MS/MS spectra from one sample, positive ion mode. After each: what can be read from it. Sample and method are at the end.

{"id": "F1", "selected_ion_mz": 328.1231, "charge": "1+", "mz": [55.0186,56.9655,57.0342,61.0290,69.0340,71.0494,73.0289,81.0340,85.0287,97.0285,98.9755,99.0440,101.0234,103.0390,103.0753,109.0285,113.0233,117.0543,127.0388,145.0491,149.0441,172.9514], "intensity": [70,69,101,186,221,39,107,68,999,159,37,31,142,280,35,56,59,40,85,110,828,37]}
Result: Ion C11H22NO10+, likely [M+NH4]+ of C11H18O10; structure open. Collision energy 27.5.
Annotated peaks: 149.0441 = C5H9O5+; 145.0491 = C6H9O4+; 127.0388 = C6H7O3+; 117.0543 = C5H9O3+; 113.0233 = C5H5O3+; 109.0285 = C6H5O2+; 103.0390 = C4H7O3+; 101.0234 = C4H5O3+; 97.0285 = C5H5O2+; 85.0287 = C4H5O2+; 81.0340 = C5H5O+; 73.0289 = C3H5O2+; 69.0340 = C4H5O+; 61.0290 = C2H5O2+; 57.0342 = C3H5O+; 55.0186 = C3H3O+

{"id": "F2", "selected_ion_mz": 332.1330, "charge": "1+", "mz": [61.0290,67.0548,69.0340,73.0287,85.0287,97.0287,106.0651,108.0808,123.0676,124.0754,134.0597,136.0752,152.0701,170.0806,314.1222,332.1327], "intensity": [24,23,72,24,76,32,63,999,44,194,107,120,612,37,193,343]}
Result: Ion formula C14H22NO8+; adduct and structure open. Collision energy 27.5.
Annotated peaks: 332.1327 = C14H22NO8+ (precursor); 314.1222 = C14H20NO7+ (H2O lost); 152.0701 = C8H10NO2+; 136.0752 = C8H10NO+; 134.0597 = C8H8NO+; 124.0754 = C7H10NO+; 108.0808 = C7H10N+; 106.0651 = C7H8N+; 85.0287 = C4H5O2+; 69.0340 = C4H5O+

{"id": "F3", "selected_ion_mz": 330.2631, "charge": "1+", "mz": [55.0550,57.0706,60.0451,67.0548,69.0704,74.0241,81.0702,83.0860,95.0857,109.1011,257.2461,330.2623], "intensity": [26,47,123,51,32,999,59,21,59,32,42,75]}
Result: Ion C18H36NO4+, likely [M+H]+ of C18H35NO4; structure open. Collision energy 27.5.
Annotated peaks: 330.2623 = C18H36NO4+ (precursor); 95.0857 = C7H11+; 81.0702 = C6H9+; 74.0241 = C2H4NO2+; 67.0548 = C5H7+; 60.0451 = C2H6NO+; 57.0706 = C4H9+

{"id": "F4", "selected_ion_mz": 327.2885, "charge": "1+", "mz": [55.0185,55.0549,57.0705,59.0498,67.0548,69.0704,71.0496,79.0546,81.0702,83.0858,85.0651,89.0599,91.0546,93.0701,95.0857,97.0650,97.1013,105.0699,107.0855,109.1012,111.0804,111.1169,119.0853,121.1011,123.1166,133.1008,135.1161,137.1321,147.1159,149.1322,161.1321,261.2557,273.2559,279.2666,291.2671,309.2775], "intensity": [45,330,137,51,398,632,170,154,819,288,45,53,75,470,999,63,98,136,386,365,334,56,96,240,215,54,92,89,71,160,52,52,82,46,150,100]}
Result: Ion formula C20H39O3+; adduct and structure open. Collision energy 27.5.
Annotated peaks: 309.2775 = C20H37O2+ (H2O lost); 291.2671 = C20H35O+ (2 H2O lost); 161.1321 = C12H17+; 149.1322 = C11H17+; 147.1159 = C11H15+; 137.1321 = C10H17+; 135.1161 = C10H15+; 133.1008 = C10H13+; 123.1166 = C9H15+; 121.1011 = C9H13+; 119.0853 = C9H11+; 111.1169 = C8H15+; 111.0804 = C7H11O+; 109.1012 = C8H13+; 107.0855 = C8H11+; 105.0699 = C8H9+; 97.1013 = C7H13+; 97.0650 = C6H9O+; 95.0857 = C7H11+; 93.0701 = C7H9+; 91.0546 = C7H7+; 85.0651 = C5H9O+; 83.0858 = C6H11+; 81.0702 = C6H9+; 79.0546 = C6H7+; 71.0496 = C4H7O+; 69.0704 = C5H9+; 67.0548 = C5H7+; 59.0498 = C3H7O+; 57.0705 = C4H9+; 55.0549 = C4H7+; 55.0185 = C3H3O+

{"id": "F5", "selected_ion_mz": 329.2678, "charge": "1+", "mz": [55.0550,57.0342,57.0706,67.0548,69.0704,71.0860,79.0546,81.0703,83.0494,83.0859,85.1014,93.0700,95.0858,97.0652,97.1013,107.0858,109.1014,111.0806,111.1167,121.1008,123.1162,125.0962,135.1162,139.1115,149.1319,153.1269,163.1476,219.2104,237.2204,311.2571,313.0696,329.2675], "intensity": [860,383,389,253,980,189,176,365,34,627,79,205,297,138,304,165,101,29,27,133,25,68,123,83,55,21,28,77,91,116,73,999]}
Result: Lipid MG 16:1 (C19H36O4, [M+H]+); chains and positions are not fixed. Collision energy 27.5.
Annotated peaks: 329.2675 = C19H37O4+ (precursor); 311.2571 = C19H35O3+ (H2O lost); 237.2204 = C16H29O+ (C3H8O3 lost); 219.2104 = C16H27+; 149.1319 = C11H17+; 139.1115 = C9H15O+; 135.1162 = C10H15+; 125.0962 = C8H13O+; 121.1008 = C9H13+; 109.1014 = C8H13+; 107.0858 = C8H11+; 97.1013 = C7H13+; 97.0652 = C6H9O+; 95.0858 = C7H11+; 93.0700 = C7H9+; 85.1014 = C6H13+; 83.0859 = C6H11+; 81.0703 = C6H9+; 79.0546 = C6H7+; 71.0860 = C5H11+; 69.0704 = C5H9+; 67.0548 = C5H7+; 57.0706 = C4H9+; 57.0342 = C3H5O+; 55.0550 = C4H7+

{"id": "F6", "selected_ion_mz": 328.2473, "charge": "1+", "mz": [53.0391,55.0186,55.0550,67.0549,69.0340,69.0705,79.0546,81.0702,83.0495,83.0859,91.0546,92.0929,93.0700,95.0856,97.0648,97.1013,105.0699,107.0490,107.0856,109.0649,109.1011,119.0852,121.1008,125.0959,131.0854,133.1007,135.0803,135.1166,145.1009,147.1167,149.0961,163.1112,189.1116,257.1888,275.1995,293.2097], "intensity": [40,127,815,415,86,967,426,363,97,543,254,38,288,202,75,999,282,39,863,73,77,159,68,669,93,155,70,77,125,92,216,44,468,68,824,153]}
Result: Ion C18H34NO4+, likely [M+NH4]+ of C18H30O4; structure open. Collision energy 27.5.
Annotated peaks: 275.1995 = C18H27O2+ (2 H2O + NH3 lost); 257.1888 = C18H25O+ (H9NO3 lost); 189.1116 = C9H17O4+; 163.1112 = C11H15O+; 149.0961 = C10H13O+; 147.1167 = C11H15+; 145.1009 = C11H13+; 135.1166 = C10H15+; 135.0803 = C9H11O+; 133.1007 = C10H13+; 131.0854 = C10H11+; 125.0959 = C8H13O+; 121.1008 = C9H13+; 119.0852 = C9H11+; 109.1011 = C8H13+; 109.0649 = C7H9O+; 107.0856 = C8H11+; 105.0699 = C8H9+; 97.1013 = C7H13+; 97.0648 = C6H9O+; 95.0856 = C7H11+; 93.0700 = C7H9+; 91.0546 = C7H7+; 83.0859 = C6H11+; 83.0495 = C5H7O+; 81.0702 = C6H9+; 79.0546 = C6H7+; 69.0705 = C5H9+; 69.0340 = C4H5O+; 67.0549 = C5H7+; 55.0550 = C4H7+; 55.0186 = C3H3O+; 53.0391 = C4H5+

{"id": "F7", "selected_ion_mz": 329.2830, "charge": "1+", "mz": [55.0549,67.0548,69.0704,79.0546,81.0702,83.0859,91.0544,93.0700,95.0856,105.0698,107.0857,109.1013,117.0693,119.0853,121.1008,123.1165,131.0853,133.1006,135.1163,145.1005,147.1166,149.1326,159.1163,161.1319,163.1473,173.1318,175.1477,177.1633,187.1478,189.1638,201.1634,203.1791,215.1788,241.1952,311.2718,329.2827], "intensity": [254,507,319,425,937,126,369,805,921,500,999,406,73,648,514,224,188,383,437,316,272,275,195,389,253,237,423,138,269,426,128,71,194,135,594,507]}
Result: Ion formula C23H37O+; adduct and structure open. Collision energy 27.5.
Annotated peaks: 329.2827 = C23H37O+ (precursor); 241.1952 = C18H25+ (C5H12O lost); 215.1788 = C16H23+; 203.1791 = C15H23+; 201.1634 = C15H21+; 189.1638 = C14H21+; 187.1478 = C14H19+; 177.1633 = C13H21+; 175.1477 = C13H19+; 173.1318 = C13H17+; 163.1473 = C12H19+; 161.1319 = C12H17+; 159.1163 = C12H15+; 149.1326 = C11H17+; 147.1166 = C11H15+; 145.1005 = C11H13+; 135.1163 = C10H15+; 133.1006 = C10H13+; 131.0853 = C10H11+; 123.1165 = C9H15+; 121.1008 = C9H13+; 119.0853 = C9H11+; 117.0693 = C9H9+; 109.1013 = C8H13+; 107.0857 = C8H11+; 105.0698 = C8H9+; 95.0856 = C7H11+; 93.0700 = C7H9+; 91.0544 = C7H7+; 83.0859 = C6H11+; 81.0702 = C6H9+; 79.0546 = C6H7+; 69.0704 = C5H9+; 67.0548 = C5H7+; 55.0549 = C4H7+

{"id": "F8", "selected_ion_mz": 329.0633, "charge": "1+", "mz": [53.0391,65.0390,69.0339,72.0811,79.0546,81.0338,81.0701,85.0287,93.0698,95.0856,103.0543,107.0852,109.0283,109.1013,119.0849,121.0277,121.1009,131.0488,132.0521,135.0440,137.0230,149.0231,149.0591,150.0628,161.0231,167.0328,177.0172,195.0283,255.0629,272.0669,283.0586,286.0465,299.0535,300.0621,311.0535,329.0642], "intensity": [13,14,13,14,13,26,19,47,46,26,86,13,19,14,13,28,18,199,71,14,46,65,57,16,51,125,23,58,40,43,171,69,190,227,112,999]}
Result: Ion C17H13O7+, likely [M+H]+ of C17H12O7; structure open. Collision energy 27.5.
Annotated peaks: 329.0642 = C17H13O7+ (precursor); 300.0621 = C16H12O6+•; 286.0465 = C15H10O6+•; 272.0669 = C15H12O5+•; 195.0283 = C9H7O5+; 177.0172 = C9H5O4+; 167.0328 = C8H7O4+; 161.0231 = C9H5O3+; 149.0591 = C9H9O2+; 149.0231 = C8H5O3+; 137.0230 = C7H5O3+; 135.0440 = C8H7O2+; 131.0488 = C9H7O+; 121.0277 = C7H5O2+; 109.0283 = C6H5O2+; 103.0543 = C8H7+; 85.0287 = C4H5O2+; 81.0338 = C5H5O+; 79.0546 = C6H7+; 69.0339 = C4H5O+; 65.0390 = C5H5+; 53.0391 = C4H5+

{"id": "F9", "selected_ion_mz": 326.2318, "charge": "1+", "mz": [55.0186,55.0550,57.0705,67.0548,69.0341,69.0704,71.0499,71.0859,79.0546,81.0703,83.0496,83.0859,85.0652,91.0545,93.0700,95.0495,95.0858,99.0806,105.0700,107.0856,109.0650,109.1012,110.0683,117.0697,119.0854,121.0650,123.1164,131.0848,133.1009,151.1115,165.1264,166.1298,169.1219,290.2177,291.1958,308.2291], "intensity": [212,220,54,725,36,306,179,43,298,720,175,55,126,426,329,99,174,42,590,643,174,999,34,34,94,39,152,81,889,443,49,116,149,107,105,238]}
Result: Ion C18H32NO4+, likely [M+NH4]+ of C18H28O4; structure open. Collision energy 27.5.
Annotated peaks: 291.1958 = C18H27O3+ (H2O + NH3 lost); 169.1219 = C10H17O2+; 165.1264 = C11H17O+; 151.1115 = C10H15O+; 133.1009 = C10H13+; 131.0848 = C10H11+; 123.1164 = C9H15+; 119.0854 = C9H11+; 109.1012 = C8H13+; 109.0650 = C7H9O+; 107.0856 = C8H11+; 105.0700 = C8H9+; 99.0806 = C6H11O+; 95.0858 = C7H11+; 95.0495 = C6H7O+; 93.0700 = C7H9+; 91.0545 = C7H7+; 85.0652 = C5H9O+; 83.0859 = C6H11+; 83.0496 = C5H7O+; 81.0703 = C6H9+; 79.0546 = C6H7+; 71.0859 = C5H11+; 71.0499 = C4H7O+; 69.0704 = C5H9+; 67.0548 = C5H7+; 57.0705 = C4H9+; 55.0550 = C4H7+; 55.0186 = C3H3O+

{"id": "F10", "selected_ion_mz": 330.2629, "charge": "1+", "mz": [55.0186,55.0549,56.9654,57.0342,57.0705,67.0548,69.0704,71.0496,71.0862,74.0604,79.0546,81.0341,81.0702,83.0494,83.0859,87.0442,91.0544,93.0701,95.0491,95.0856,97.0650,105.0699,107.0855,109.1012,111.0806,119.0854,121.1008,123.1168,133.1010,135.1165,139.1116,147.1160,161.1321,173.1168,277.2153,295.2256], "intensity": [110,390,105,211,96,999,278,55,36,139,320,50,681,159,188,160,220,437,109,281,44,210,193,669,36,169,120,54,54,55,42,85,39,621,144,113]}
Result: Ion C18H36NO4+, likely [M+NH4]+ of C18H32O4; structure open. Collision energy 27.5.
Annotated peaks: 295.2256 = C18H31O3+ (H2O + NH3 lost); 277.2153 = C18H29O2+ (2 H2O + NH3 lost); 173.1168 = C9H17O3+; 147.1160 = C11H15+; 139.1116 = C9H15O+; 135.1165 = C10H15+; 133.1010 = C10H13+; 123.1168 = C9H15+; 121.1008 = C9H13+; 119.0854 = C9H11+; 109.1012 = C8H13+; 107.0855 = C8H11+; 105.0699 = C8H9+; 97.0650 = C6H9O+; 95.0856 = C7H11+; 95.0491 = C6H7O+; 93.0701 = C7H9+; 91.0544 = C7H7+; 87.0442 = C4H7O2+; 83.0859 = C6H11+; 83.0494 = C5H7O+; 81.0702 = C6H9+; 81.0341 = C5H5O+; 79.0546 = C6H7+; 71.0496 = C4H7O+; 69.0704 = C5H9+; 67.0548 = C5H7+; 57.0705 = C4H9+; 57.0342 = C3H5O+; 55.0549 = C4H7+; 55.0186 = C3H3O+

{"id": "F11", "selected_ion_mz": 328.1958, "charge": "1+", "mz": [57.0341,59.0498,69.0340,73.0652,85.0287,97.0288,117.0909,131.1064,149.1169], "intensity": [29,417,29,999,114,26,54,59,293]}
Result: Ion C13H30NO8+, likely [M+NH4]+ of C13H26O8; structure open. Collision energy 27.5.
Annotated peaks: 149.1169 = C7H17O3+; 131.1064 = C7H15O2+; 117.0909 = C6H13O2+; 85.0287 = C4H5O2+; 73.0652 = C4H9O+; 59.0498 = C3H7O+

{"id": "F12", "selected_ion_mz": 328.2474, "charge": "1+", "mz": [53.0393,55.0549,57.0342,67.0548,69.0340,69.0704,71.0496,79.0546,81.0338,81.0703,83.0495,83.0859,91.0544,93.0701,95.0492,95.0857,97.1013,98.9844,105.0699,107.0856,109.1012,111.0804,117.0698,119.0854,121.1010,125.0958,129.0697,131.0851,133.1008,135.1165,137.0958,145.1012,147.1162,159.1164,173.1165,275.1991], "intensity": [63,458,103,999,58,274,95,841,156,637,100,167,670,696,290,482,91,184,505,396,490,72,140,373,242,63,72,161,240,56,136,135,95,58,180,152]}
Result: Ion C18H34NO4+, likely [M+NH4]+ of C18H30O4; structure open. Collision energy 27.5.
Annotated peaks: 173.1165 = C9H17O3+; 159.1164 = C12H15+; 147.1162 = C11H15+; 145.1012 = C11H13+; 137.0958 = C9H13O+; 135.1165 = C10H15+; 133.1008 = C10H13+; 131.0851 = C10H11+; 129.0697 = C10H9+; 125.0958 = C8H13O+; 121.1010 = C9H13+; 119.0854 = C9H11+; 117.0698 = C9H9+; 111.0804 = C7H11O+; 109.1012 = C8H13+; 107.0856 = C8H11+; 105.0699 = C8H9+; 97.1013 = C7H13+; 95.0857 = C7H11+; 95.0492 = C6H7O+; 93.0701 = C7H9+; 91.0544 = C7H7+; 83.0859 = C6H11+; 83.0495 = C5H7O+; 81.0703 = C6H9+; 81.0338 = C5H5O+; 79.0546 = C6H7+; 71.0496 = C4H7O+; 69.0704 = C5H9+; 69.0340 = C4H5O+; 67.0548 = C5H7+; 57.0342 = C3H5O+; 55.0549 = C4H7+; 53.0393 = C4H5+

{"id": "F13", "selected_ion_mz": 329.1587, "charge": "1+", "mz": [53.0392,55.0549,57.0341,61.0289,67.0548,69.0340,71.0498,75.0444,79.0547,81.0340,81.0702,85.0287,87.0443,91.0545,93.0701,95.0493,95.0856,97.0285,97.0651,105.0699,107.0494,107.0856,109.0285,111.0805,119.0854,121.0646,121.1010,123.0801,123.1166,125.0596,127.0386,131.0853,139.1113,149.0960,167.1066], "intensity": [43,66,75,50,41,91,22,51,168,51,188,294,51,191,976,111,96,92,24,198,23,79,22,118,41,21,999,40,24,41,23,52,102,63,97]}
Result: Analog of [(2S,3R,4S,5S,6R)-3,4,5-trihydroxy-6-(hydroxymethyl)oxan-2-yl] (2E,6E)-8-hydroxy-2,6-dimethylocta-2,6-dienoate (CC(=CCO)CCC=C(C)C(=O)OC1OC(CO)C(O)C(O)C1O); mass difference -18.0106, -H2O. (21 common, 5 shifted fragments) Ion formula C16H25O7+. Reads as water lost: an anhydro form, or an in-source dehydration ion of the same compound. The link is tentative. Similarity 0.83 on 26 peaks. Collision energy 27.5.
Annotated peaks: 167.1066 = C10H15O2+; 149.0960 = C10H13O+; 139.1113 = C9H15O+; 131.0853 = C10H11+; 127.0386 = C6H7O3+; 125.0596 = C7H9O2+; 121.1010 = C9H13+; 119.0854 = C9H11+; 111.0805 = C7H11O+; 109.0285 = C6H5O2+; 107.0856 = C8H11+; 107.0494 = C7H7O+; 105.0699 = C8H9+; 97.0651 = C6H9O+; 97.0285 = C5H5O2+; 95.0856 = C7H11+; 95.0493 = C6H7O+; 93.0701 = C7H9+; 91.0545 = C7H7+; 85.0287 = C4H5O2+; 81.0702 = C6H9+; 81.0340 = C5H5O+; 79.0547 = C6H7+; 75.0444 = C3H7O2+; 71.0498 = C4H7O+; 55.0549 = C4H7+; 53.0392 = C4H5+

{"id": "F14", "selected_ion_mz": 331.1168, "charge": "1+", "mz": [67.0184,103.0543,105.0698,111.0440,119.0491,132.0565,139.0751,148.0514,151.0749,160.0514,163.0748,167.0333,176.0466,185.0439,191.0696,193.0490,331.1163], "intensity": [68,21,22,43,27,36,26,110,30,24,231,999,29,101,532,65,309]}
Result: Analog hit: a known compound | COc1ccc(C=CC(=O)c2ccc3c(c2)OCO3)cc1OC | [M+H]+ | delta +18.0106 | +H2O. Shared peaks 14, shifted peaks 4. That gives C18H19O6+. Likely change: water added: a hydrated form, or a less dehydrated ion of the same compound. The scaffold is a hypothesis. Collision energy 27.5.
Annotated peaks: 331.1163 = C18H19O6+ (precursor); 193.0490 = C10H9O4+; 191.0696 = C11H11O3+; 167.0333 = C8H7O4+; 163.0748 = C10H11O2+; 151.0749 = C9H11O2+; 148.0514 = C9H8O2+•; 139.0751 = C8H11O2+; 119.0491 = C8H7O+; 105.0698 = C8H9+; 103.0543 = C8H7+

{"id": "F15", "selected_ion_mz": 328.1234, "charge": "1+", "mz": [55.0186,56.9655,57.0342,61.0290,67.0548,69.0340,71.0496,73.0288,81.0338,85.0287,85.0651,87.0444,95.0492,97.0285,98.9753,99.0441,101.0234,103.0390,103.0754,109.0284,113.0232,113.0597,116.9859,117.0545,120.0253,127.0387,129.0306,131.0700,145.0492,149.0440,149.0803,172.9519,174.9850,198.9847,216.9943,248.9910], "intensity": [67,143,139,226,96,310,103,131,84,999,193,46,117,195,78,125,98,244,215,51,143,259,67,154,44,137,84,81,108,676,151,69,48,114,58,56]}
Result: Ion C11H22NO10+, likely [M+NH4]+ of C11H18O10; structure open. Collision energy 27.5.
Annotated peaks: 149.0803 = C6H13O4+; 149.0440 = C5H9O5+; 145.0492 = C6H9O4+; 131.0700 = C6H11O3+; 127.0387 = C6H7O3+; 117.0545 = C5H9O3+; 113.0597 = C6H9O2+; 113.0232 = C5H5O3+; 109.0284 = C6H5O2+; 103.0754 = C5H11O2+; 103.0390 = C4H7O3+; 101.0234 = C4H5O3+; 99.0441 = C5H7O2+; 97.0285 = C5H5O2+; 95.0492 = C6H7O+; 87.0444 = C4H7O2+; 85.0651 = C5H9O+; 85.0287 = C4H5O2+; 81.0338 = C5H5O+; 73.0288 = C3H5O2+; 71.0496 = C4H7O+; 69.0340 = C4H5O+; 67.0548 = C5H7+; 61.0290 = C2H5O2+; 57.0342 = C3H5O+; 55.0186 = C3H3O+

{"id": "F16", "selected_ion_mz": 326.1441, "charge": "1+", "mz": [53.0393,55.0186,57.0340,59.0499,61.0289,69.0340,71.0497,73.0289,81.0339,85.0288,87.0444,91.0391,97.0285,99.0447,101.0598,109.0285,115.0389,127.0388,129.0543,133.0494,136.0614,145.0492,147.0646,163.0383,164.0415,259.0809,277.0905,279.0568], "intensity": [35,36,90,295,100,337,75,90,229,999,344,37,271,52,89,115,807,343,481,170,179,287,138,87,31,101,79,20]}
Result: Ion C12H24NO9+, likely [M+NH4]+ of C12H20O9; structure open. Collision energy 27.5.
Annotated peaks: 259.0809 = C11H15O7+ (CH9NO2 lost); 163.0383 = C9H7O3+; 147.0646 = C6H11O4+; 145.0492 = C6H9O4+; 133.0494 = C5H9O4+; 129.0543 = C6H9O3+; 127.0388 = C6H7O3+; 115.0389 = C5H7O3+; 109.0285 = C6H5O2+; 101.0598 = C5H9O2+; 99.0447 = C5H7O2+; 97.0285 = C5H5O2+; 87.0444 = C4H7O2+; 85.0288 = C4H5O2+; 81.0339 = C5H5O+; 73.0289 = C3H5O2+; 71.0497 = C4H7O+; 69.0340 = C4H5O+; 61.0289 = C2H5O2+; 59.0499 = C3H7O+; 57.0340 = C3H5O+
Ranked candidates for C12H20O9 [M+NH4]+: 0.16 COC1OC(COC2OC(CO)C(O)C2O)C2(O)COC12; 0.08 C=C(C(=O)OCC1OC(OC)C(O)C(O)C1O)C(O)CO; 0.06 C=C(C)C(=O)OC(C)OC1(O)OC(CO)C(O)C(O)C1O; 0.70 none of these

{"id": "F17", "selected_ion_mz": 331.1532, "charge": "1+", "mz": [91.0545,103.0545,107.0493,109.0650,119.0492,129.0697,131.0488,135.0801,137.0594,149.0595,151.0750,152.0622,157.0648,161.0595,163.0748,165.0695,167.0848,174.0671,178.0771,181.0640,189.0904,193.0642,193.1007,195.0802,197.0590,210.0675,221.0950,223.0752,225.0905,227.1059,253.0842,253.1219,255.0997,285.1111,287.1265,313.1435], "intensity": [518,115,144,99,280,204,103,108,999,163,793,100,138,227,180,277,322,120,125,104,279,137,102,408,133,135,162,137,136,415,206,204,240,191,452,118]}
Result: Ion formula C19H23O5+; adduct and structure open. Collision energy 27.5.
Annotated peaks: 313.1435 = C19H21O4+ (H2O lost); 287.1265 = C17H19O4+ (C2H4O lost); 285.1111 = C17H17O4+ (C2H6O lost); 253.1219 = C17H17O2+ (C2H6O3 lost); 227.1059 = C15H15O2+; 225.0905 = C15H13O2+; 221.0950 = C16H13O+; 210.0675 = C14H10O2+•; 197.0590 = C13H9O2+; 195.0802 = C14H11O+; 193.1007 = C15H13+; 189.0904 = C12H13O2+; 181.0640 = C13H9O+; 178.0771 = C14H10+•; 174.0671 = C11H10O2+•; 167.0848 = C13H11+; 165.0695 = C13H9+; 163.0748 = C10H11O2+; 161.0595 = C10H9O2+; 157.0648 = C11H9O+; 152.0622 = C12H8+•; 151.0750 = C9H11O2+; 149.0595 = C9H9O2+; 137.0594 = C8H9O2+; 135.0801 = C9H11O+; 131.0488 = C9H7O+; 129.0697 = C10H9+; 119.0492 = C8H7O+; 109.0650 = C7H9O+; 107.0493 = C7H7O+; 103.0545 = C8H7+; 91.0545 = C7H7+

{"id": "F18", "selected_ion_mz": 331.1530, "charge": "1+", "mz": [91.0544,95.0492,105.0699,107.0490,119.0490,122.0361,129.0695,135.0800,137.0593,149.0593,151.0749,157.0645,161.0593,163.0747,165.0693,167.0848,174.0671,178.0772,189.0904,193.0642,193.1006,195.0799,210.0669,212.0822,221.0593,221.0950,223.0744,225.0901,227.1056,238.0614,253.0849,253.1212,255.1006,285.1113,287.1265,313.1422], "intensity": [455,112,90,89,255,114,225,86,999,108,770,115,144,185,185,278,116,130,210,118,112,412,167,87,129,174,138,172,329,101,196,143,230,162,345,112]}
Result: Ion formula C19H23O5+; adduct and structure open. Collision energy 27.5.
Annotated peaks: 313.1422 = C19H21O4+ (H2O lost); 287.1265 = C17H19O4+ (C2H4O lost); 285.1113 = C17H17O4+ (C2H6O lost); 255.1006 = C16H15O3+ (C3H8O2 lost); 253.1212 = C17H17O2+ (C2H6O3 lost); 253.0849 = C16H13O3+ (C3H10O2 lost); 227.1056 = C15H15O2+; 225.0901 = C15H13O2+; 221.0950 = C16H13O+; 210.0669 = C14H10O2+•; 195.0799 = C14H11O+; 193.1006 = C15H13+; 189.0904 = C12H13O2+; 178.0772 = C14H10+•; 174.0671 = C11H10O2+•; 167.0848 = C13H11+; 165.0693 = C13H9+; 163.0747 = C10H11O2+; 161.0593 = C10H9O2+; 157.0645 = C11H9O+; 151.0749 = C9H11O2+; 149.0593 = C9H9O2+; 137.0593 = C8H9O2+; 135.0800 = C9H11O+; 129.0695 = C10H9+; 122.0361 = C7H6O2+•; 119.0490 = C8H7O+; 107.0490 = C7H7O+; 105.0699 = C8H9+; 95.0492 = C6H7O+; 91.0544 = C7H7+

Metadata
Organism listed for the study: Nerium oleander
Mass spectrometer: Q Exactive
Title: Reference metabolome of Nerium oleander, several tissues, redundant spectra removed
